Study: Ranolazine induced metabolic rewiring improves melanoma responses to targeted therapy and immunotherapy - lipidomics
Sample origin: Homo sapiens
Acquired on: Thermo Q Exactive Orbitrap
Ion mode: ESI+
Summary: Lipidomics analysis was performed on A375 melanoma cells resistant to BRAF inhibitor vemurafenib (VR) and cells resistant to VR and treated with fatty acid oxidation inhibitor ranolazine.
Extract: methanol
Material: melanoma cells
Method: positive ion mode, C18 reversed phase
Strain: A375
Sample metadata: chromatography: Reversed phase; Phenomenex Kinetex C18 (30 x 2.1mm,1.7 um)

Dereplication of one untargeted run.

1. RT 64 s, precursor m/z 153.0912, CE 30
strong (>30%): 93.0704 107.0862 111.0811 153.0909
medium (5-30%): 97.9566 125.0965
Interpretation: Ion formula C9H13O2+; adduct and structure open.
Assigned peaks: 153.0909 C9H13O2+ (precursor) | 125.0965 C8H13O+ (loss of CO) | 111.0811 C7H11O+ (loss of C2H2O) | 107.0862 C8H11+ (loss of CH2O2) | 93.0704 C7H9+ (loss of C2H4O2)

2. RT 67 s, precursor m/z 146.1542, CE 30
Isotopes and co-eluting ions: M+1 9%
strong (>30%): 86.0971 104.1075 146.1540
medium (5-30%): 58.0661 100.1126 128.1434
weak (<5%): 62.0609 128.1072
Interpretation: Likely formula C8H19NO ([M+H]+, ion C8H20NO+).
Possible structures for C8H19NO [M+H]+ (probability): N-ethyl-N-propylpropan-1-amine oxide, CCC[N+]([O-])(CC)CCC (0.31) | CCCC[N+](C)([O-])CCC (in silico) (0.06) | other (0.63)
Assigned peaks: 146.1540 C8H20NO+ (precursor) | 128.1434 C8H18N+ (loss of H2O) | 104.1075 C5H14NO+ (loss of C3H6) | 100.1126 C6H14N+ (loss of C2H6O) | 86.0971 C5H12N+ (loss of C3H8O) | 62.0609 C2H8NO+ (loss of C6H12) | 58.0661 C3H8N+ (loss of C5H12O)

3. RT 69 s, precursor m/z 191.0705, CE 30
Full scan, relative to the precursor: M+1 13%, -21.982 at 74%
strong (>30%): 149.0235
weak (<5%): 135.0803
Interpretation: Ion formula C11H11O3+; adduct and structure open.
Possible structures for C11H12O4 [M+H-H2O]+ (probability): 2-propoxycarbonylbenzoic acid, CCCOC(=O)c1ccccc1C(=O)O (0.19) | other (0.81)
Assigned peaks: 149.0235 C8H5O3+ (loss of C3H6) | 135.0803 C9H11O+ (loss of C2O2)
